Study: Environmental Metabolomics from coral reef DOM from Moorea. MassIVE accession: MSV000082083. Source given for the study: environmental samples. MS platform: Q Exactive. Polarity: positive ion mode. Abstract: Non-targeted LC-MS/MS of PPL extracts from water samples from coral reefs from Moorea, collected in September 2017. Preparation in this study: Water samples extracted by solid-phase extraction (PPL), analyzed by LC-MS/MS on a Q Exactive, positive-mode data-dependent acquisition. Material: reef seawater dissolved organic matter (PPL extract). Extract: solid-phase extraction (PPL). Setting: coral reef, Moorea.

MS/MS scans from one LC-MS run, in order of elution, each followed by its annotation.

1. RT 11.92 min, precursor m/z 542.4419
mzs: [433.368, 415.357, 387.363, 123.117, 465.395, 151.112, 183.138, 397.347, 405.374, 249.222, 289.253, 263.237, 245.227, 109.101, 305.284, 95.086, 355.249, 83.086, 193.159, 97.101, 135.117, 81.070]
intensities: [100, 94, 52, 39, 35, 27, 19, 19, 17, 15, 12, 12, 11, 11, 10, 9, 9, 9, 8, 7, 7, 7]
ann: ["C28H49O3+", "C28H47O2+", null, "C9H15+", "C29H53O4+ (C2H7NO2 lost)", "C10H15O+", "C11H19O2+", "C28H45O+", "C27H49O2+", "C17H29O+", "C20H33O+", "C18H31O+", "C18H29+", "C8H13+", "C21H37O+", "C7H11+", "C20H35O5+", "C6H11+", "C13H21O+", "C7H13+", "C10H15+", "C6H9+"]
Assignment: Likely formula C31H56O6 ([M+NH4]+, ion C31H60NO6+). Likely class: Fatty Acyls.

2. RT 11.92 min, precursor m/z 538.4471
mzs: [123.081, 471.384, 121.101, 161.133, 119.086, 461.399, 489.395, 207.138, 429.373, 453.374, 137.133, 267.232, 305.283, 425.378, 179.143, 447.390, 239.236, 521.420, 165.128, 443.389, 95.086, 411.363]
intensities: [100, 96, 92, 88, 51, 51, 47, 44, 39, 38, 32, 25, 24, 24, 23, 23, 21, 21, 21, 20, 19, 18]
ann: ["C8H11O+", "C31H51O3+ (CH9NO2 lost)", "C9H13+", "C12H17+", "C9H11+", "C30H53O3+ (C2H7NO2 lost)", "C31H53O4+ (CH7NO lost)", "C13H19O2+", "C29H49O2+", "C31H49O2+ (CH11NO3 lost)", "C10H17+", "C17H31O2+", "C21H37O+", "C30H49O+", "C12H19O+", null, "C16H31O+", "C32H57O5+ (NH3 lost)", "C11H17O+", "C30H51O2+ (C2H9NO3 lost)", "C7H11+", "C29H47O+"]
Assignment: Likely formula C32H56O5 ([M+NH4]+, ion C32H60NO5+).

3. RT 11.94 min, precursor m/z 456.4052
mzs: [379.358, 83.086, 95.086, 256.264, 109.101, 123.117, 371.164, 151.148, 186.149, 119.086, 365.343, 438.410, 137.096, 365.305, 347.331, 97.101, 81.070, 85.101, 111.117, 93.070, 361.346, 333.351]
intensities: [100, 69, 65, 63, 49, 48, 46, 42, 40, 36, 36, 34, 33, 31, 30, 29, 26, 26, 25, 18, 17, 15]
ann: ["C25H47O2+ (C2H7NO2 lost)", "C6H11+", "C7H11+", "C16H34NO+", "C8H13+", "C9H15+", null, "C11H19+", "C10H20NO2+", "C9H11+", "C24H45O2+ (C3H9NO2 lost)", null, "C9H13O+", null, "C24H43O+", "C7H13+", "C6H9+", "C6H13+", "C8H15+", "C7H9+", "C25H45O+ (C2H9NO3 lost)", "C24H45+"]
Assignment: Composition C27H54NO4+; not identified further.

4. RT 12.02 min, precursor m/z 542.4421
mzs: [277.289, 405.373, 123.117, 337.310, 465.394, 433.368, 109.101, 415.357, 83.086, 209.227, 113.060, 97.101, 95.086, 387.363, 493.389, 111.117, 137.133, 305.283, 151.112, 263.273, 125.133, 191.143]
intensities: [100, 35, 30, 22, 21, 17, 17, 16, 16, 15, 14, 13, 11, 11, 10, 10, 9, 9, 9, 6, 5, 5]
ann: ["C20H37+", "C27H49O2+", "C9H15+", "C22H41O2+", "C29H53O4+ (C2H7NO2 lost)", "C28H49O3+", "C8H13+", "C28H47O2+", "C6H11+", "C15H29+", "C6H9O2+", "C7H13+", "C7H11+", null, "C30H53O5+ (CH7NO lost)", "C8H15+", "C10H17+", "C21H37O+", "C10H15O+", "C19H35+", "C9H17+", "C13H19O+"]
Assignment: Likely formula C31H56O6 ([M+NH4]+, ion C31H60NO6+). Likely class: Fatty Acyls.

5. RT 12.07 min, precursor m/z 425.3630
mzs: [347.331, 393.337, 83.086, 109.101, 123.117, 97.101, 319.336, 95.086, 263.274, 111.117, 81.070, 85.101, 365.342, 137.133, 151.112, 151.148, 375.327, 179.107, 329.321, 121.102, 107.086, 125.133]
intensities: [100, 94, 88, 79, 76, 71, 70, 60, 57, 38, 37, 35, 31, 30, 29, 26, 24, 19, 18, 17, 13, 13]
ann: ["C24H43O+ (C2H6O3 lost)", "C25H45O3+ (CH4O lost)", "C6H11+", "C8H13+", "C9H15+", "C7H13+", "C23H43+", "C7H11+", "C19H35+", "C8H15+", "C6H9+", "C6H13+", "C24H45O2+ (C2H4O2 lost)", "C10H17+", "C10H15O+", "C11H19+", "C25H43O2+ (CH6O2 lost)", "C11H15O2+", "C24H41+ (C2H8O4 lost)", "C9H13+", "C8H11+", "C9H17+"]
Assignment: Composition C26H49O4+; not identified further.

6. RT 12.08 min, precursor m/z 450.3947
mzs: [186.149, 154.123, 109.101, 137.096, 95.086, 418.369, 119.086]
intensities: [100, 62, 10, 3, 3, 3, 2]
ann: ["C10H20NO2+", "C9H16NO+", "C8H13+", null, null, null, null]
Assignment: Composition C28H52NO3+; not identified further. Likely class: Fatty Acyls.

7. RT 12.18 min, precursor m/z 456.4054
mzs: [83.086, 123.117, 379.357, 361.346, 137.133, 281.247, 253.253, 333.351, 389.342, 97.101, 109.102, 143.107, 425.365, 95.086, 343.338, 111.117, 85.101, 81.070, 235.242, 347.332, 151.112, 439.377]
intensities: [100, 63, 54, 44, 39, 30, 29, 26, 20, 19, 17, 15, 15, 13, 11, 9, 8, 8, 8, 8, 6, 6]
ann: ["C6H11+", "C9H15+", "C25H47O2+ (C2H7NO2 lost)", "C25H45O+ (C2H9NO3 lost)", "C10H17+", "C18H33O2+", "C17H33O+", "C24H45+", "C26H45O2+ (CH9NO2 lost)", "C7H13+", "C8H13+", "C8H15O2+", null, "C7H11+", "C25H43+", "C8H15+", "C6H13+", "C6H9+", "C17H31+", "C24H43O+", "C10H15O+", null]
Assignment: Composition C27H54NO4+; not identified further.

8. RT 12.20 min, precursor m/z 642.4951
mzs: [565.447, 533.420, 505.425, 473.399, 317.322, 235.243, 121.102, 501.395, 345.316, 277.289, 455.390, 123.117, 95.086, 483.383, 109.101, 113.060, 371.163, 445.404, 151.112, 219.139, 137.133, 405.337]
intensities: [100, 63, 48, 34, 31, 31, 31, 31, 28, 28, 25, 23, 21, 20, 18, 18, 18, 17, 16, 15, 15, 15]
ann: ["C34H61O6+ (C2H7NO2 lost)", "C33H57O5+", "C32H57O4+", null, null, "C17H31+", "C9H13+", null, "C24H41O+", "C20H37+", null, "C9H15+", "C7H11+", null, "C8H13+", "C6H9O2+", null, "C30H53O2+", "C10H15O+", "C14H19O2+", "C10H17+", "C26H45O3+"]
Assignment: Likely formula C36H64O8 ([M+NH4]+, ion C36H68NO8+).

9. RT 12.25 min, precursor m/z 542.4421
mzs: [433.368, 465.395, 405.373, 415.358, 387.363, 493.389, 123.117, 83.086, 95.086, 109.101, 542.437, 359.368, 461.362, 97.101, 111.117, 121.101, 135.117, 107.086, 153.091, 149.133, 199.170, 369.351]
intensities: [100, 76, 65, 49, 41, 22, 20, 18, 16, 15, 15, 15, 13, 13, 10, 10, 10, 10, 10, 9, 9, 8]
ann: ["C28H49O3+", "C29H53O4+ (C2H7NO2 lost)", "C27H49O2+", "C28H47O2+", null, "C30H53O5+ (CH7NO lost)", "C9H15+", "C6H11+", "C7H11+", "C8H13+", "C31H60NO6+ precursor", "C26H47+", "C29H49O4+ (C2H11NO2 lost)", "C7H13+", "C8H15+", "C9H13+", "C10H15+", "C8H11+", "C9H13O2+", "C11H17+", "C12H23O2+", null]
Assignment: Likely formula C31H56O6 ([M+NH4]+, ion C31H60NO6+). Likely class: Fatty Acyls.

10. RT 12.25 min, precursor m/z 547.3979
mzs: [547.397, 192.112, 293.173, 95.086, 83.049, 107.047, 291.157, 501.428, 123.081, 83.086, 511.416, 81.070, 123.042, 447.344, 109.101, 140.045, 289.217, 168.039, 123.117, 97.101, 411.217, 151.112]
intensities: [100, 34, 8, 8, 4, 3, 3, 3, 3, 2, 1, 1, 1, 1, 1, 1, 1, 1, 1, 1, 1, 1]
ann: ["C31H56NaO6+ precursor", null, "C15H26NaO4+", "C7H11+", "C5H7O+", "C5H8NaO+", "C15H24NaO4+", null, "C8H11O+", "C6H11+", null, null, null, null, null, null, null, null, null, null, null, null]
Assignment: Likely formula C31H56O6 ([M+Na]+, ion C31H56NaO6+). Likely class: Fatty Acyls. This ion alone may not settle the call.

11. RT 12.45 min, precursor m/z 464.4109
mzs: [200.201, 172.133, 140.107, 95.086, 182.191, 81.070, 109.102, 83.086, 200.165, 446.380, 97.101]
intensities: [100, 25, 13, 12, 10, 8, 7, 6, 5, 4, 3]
ann: ["C12H26NO+", "C9H18NO2+", "C8H14NO+", "C7H11+", "C12H24N+", "C6H9+", "C8H13+", "C6H11+", "C11H22NO2+", null, null]
Assignment: Ion formula probably C29H54NO3+.

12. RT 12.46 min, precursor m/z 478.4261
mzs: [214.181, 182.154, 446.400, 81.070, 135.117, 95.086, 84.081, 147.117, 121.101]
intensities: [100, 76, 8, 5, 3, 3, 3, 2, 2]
ann: ["C12H24NO2+", "C11H20NO+", "C29H52NO2+ (CH4O lost)", "C6H9+", null, null, null, null, null]
Assignment: Composition C30H56NO3+; not identified further.

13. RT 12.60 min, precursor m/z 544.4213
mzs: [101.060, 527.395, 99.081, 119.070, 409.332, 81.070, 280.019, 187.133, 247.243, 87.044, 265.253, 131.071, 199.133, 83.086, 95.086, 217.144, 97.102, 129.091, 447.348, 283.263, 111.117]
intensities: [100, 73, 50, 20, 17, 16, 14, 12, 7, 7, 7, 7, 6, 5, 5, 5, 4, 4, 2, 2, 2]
ann: ["C5H9O2+", "C30H55O7+ (NH3 lost)", "C6H11O+", "C5H11O3+", "C25H45O4+", "C6H9+", null, "C10H19O3+", "C18H31+", "C4H7O2+", "C18H33O+", "C6H11O3+", "C11H19O3+", "C6H11+", "C7H11+", "C11H21O4+", "C7H13+", null, null, null, null]
Assignment: Likely formula C30H54O7 ([M+NH4]+, ion C30H58NO7+).

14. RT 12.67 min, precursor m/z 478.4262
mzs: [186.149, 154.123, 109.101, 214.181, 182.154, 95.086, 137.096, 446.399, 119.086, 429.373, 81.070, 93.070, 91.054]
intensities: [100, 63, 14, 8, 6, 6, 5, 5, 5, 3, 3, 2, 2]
ann: ["C10H20NO2+", "C9H16NO+", "C8H13+", "C12H24NO2+", "C11H20NO+", "C7H11+", "C9H13O+", "C29H52NO2+ (CH4O lost)", "C9H11+", null, null, null, null]
Assignment: Likely formula C30H55NO3 ([M+H]+, ion C30H56NO3+).
Candidates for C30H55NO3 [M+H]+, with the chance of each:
  CCCCCCCCC=CCCCCCCCCCC(=O)NCC1(CC(=O)OC)CCCCC1 (in silico) (14%)
  other (86%)

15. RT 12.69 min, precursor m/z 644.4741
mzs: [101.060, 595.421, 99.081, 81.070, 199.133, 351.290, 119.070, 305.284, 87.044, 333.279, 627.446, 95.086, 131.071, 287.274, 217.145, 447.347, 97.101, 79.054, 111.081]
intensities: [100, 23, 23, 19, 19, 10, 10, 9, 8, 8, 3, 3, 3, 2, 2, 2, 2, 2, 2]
ann: ["C5H9O2+", "C34H59O8+ (CH7NO lost)", "C6H11O+", "C6H9+", "C11H19O3+", "C22H39O3+", "C5H11O3+", "C21H37O+", "C4H7O2+", "C22H37O2+", null, null, null, null, null, null, null, null, null]
Assignment: Likely formula C35H62O9 ([M+NH4]+, ion C35H66NO9+).

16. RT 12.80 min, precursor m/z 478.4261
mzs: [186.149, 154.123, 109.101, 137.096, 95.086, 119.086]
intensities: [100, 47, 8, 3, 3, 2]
ann: ["C10H20NO2+", "C9H16NO+", "C8H13+", null, null, null]
Assignment: Composition C30H56NO3+; not identified further.

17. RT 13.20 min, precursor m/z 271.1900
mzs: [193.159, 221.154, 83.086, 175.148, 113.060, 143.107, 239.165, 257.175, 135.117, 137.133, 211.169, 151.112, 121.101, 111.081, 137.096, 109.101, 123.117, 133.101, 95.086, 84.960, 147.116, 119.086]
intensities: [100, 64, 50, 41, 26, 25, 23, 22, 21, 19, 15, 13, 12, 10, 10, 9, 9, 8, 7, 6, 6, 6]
ann: ["C13H21O+ (C2H6O3 lost)", "C14H21O2+ (CH6O2 lost)", "C6H11+", "C13H19+ (C2H8O4 lost)", "C6H9O2+", "C8H15O2+", "C14H23O3+ (CH4O lost)", "C14H25O4+ (CH2 lost)", "C10H15+", "C10H17+", "C13H23O2+ (C2H4O2 lost)", "C10H15O+", "C9H13+", "C7H11O+", "C9H13O+", "C8H13+", "C9H15+", "C10H13+", "C7H11+", null, "C11H15+", "C9H11+"]
Assignment: Likely formula C15H26O4 ([M+H]+, ion C15H27O4+).

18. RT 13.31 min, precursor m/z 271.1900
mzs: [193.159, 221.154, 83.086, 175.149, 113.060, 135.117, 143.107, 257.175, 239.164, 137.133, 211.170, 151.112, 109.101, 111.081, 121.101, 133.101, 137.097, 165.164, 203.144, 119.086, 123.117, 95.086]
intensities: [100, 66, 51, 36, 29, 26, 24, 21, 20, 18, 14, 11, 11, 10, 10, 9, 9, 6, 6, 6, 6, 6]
ann: ["C13H21O+ (C2H6O3 lost)", "C14H21O2+ (CH6O2 lost)", "C6H11+", "C13H19+ (C2H8O4 lost)", "C6H9O2+", "C10H15+", "C8H15O2+", "C14H25O4+ (CH2 lost)", "C14H23O3+ (CH4O lost)", "C10H17+", "C13H23O2+ (C2H4O2 lost)", "C10H15O+", "C8H13+", "C7H11O+", "C9H13+", "C10H13+", "C9H13O+", "C12H21+", "C14H19O+ (CH8O3 lost)", "C9H11+", "C9H15+", "C7H11+"]
Assignment: Likely formula C15H26O4 ([M+H]+, ion C15H27O4+).

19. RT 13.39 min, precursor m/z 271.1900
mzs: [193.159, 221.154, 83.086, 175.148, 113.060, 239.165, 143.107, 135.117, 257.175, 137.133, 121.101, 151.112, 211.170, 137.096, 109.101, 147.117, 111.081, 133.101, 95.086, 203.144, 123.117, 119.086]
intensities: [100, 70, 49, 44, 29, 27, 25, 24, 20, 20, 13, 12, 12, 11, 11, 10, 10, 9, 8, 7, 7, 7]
ann: ["C13H21O+ (C2H6O3 lost)", "C14H21O2+ (CH6O2 lost)", "C6H11+", "C13H19+ (C2H8O4 lost)", "C6H9O2+", "C14H23O3+ (CH4O lost)", "C8H15O2+", "C10H15+", "C14H25O4+ (CH2 lost)", "C10H17+", "C9H13+", "C10H15O+", "C13H23O2+ (C2H4O2 lost)", "C9H13O+", "C8H13+", "C11H15+", "C7H11O+", "C10H13+", "C7H11+", "C14H19O+ (CH8O3 lost)", "C9H15+", "C9H11+"]
Assignment: Likely formula C15H26O4 ([M+H]+, ion C15H27O4+).

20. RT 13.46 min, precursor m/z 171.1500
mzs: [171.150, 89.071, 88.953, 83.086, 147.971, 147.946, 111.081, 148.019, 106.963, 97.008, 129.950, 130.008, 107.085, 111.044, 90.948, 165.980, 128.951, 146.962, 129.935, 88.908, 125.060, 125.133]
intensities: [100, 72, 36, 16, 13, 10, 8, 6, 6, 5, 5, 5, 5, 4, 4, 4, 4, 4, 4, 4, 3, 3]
ann: ["C9H19N2O+ precursor", "C3H9N2O+ (C6H10 lost)", null, "C6H11+ (C3H8N2O lost)", null, null, "C7H11O+ (C2H8N2 lost)", null, null, null, null, null, "C8H11+ (CH8N2O lost)", null, null, null, null, null, null, null, null, null]
Assignment: Likely formula C9H18N2O ([M+H]+, ion C9H19N2O+).

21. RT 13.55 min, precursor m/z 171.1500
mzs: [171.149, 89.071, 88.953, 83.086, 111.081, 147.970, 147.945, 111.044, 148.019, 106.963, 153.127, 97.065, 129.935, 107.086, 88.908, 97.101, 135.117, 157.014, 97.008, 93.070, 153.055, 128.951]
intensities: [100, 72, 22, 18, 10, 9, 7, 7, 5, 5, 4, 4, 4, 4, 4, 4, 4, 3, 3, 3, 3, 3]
ann: ["C9H19N2O+ precursor", "C3H9N2O+ (C6H10 lost)", null, "C6H11+ (C3H8N2O lost)", "C7H11O+ (C2H8N2 lost)", null, null, null, null, null, null, "C6H9O+ (C3H10N2 lost)", null, "C8H11+ (CH8N2O lost)", null, "C7H13+ (C2H6N2O lost)", null, null, null, "C7H9+ (C2H10N2O lost)", null, null]
Assignment: Likely formula C9H18N2O ([M+H]+, ion C9H19N2O+).

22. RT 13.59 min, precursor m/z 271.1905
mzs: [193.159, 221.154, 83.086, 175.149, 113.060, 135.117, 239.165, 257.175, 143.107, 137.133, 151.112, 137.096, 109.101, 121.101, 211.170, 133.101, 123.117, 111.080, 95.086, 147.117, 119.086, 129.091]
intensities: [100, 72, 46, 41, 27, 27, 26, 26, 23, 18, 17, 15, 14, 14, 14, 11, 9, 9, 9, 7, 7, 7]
ann: ["C13H21O+ (C2H6O3 lost)", "C14H21O2+ (CH6O2 lost)", "C6H11+", "C13H19+ (C2H8O4 lost)", "C6H9O2+", "C10H15+", "C14H23O3+ (CH4O lost)", "C14H25O4+ (CH2 lost)", "C8H15O2+", "C10H17+", "C10H15O+", "C9H13O+", "C8H13+", "C9H13+", "C13H23O2+ (C2H4O2 lost)", "C10H13+", "C9H15+", "C7H11O+", "C7H11+", "C11H15+", "C9H11+", "C7H13O2+"]
Assignment: Likely formula C15H26O4 ([M+H]+, ion C15H27O4+).

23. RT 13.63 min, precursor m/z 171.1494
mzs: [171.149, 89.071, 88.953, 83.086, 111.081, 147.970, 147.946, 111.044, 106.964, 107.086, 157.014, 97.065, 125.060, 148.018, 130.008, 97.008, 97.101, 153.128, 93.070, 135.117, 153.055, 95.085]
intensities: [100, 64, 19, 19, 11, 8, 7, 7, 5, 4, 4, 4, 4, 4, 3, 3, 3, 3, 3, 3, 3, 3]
ann: ["C9H19N2O+ precursor", "C3H9N2O+ (C6H10 lost)", null, "C6H11+ (C3H8N2O lost)", "C7H11O+ (C2H8N2 lost)", null, null, null, null, "C8H11+ (CH8N2O lost)", null, "C6H9O+ (C3H10N2 lost)", null, null, null, null, "C7H13+ (C2H6N2O lost)", null, "C7H9+ (C2H10N2O lost)", null, null, "C7H11+ (C2H8N2O lost)"]
Assignment: Likely formula C9H18N2O ([M+H]+, ion C9H19N2O+).

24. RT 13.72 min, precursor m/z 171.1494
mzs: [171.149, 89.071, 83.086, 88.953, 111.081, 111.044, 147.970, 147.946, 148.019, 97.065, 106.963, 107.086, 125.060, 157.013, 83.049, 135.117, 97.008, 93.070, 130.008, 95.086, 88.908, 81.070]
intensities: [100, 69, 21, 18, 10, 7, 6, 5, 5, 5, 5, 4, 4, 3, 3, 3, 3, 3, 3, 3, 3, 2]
ann: ["C9H19N2O+ precursor", "C3H9N2O+ (C6H10 lost)", "C6H11+ (C3H8N2O lost)", null, "C7H11O+ (C2H8N2 lost)", null, null, null, null, "C6H9O+ (C3H10N2 lost)", null, "C8H11+ (CH8N2O lost)", null, null, "C5H7O+ (C4H12N2 lost)", null, null, "C7H9+ (C2H10N2O lost)", null, "C7H11+ (C2H8N2O lost)", null, null]
Assignment: Likely formula C9H18N2O ([M+H]+, ion C9H19N2O+).

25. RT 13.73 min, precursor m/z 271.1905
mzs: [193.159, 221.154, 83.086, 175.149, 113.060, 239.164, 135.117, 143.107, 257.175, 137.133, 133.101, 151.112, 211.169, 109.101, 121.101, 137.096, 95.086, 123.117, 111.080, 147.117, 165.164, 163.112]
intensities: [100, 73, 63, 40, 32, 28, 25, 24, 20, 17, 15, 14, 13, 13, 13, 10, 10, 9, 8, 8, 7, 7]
ann: ["C13H21O+ (C2H6O3 lost)", "C14H21O2+ (CH6O2 lost)", "C6H11+", "C13H19+ (C2H8O4 lost)", "C6H9O2+", "C14H23O3+ (CH4O lost)", "C10H15+", "C8H15O2+", "C14H25O4+ (CH2 lost)", "C10H17+", "C10H13+", "C10H15O+", "C13H23O2+ (C2H4O2 lost)", "C8H13+", "C9H13+", "C9H13O+", "C7H11+", "C9H15+", "C7H11O+", "C11H15+", "C12H21+", null]
Assignment: Likely formula C15H26O4 ([M+H]+, ion C15H27O4+).
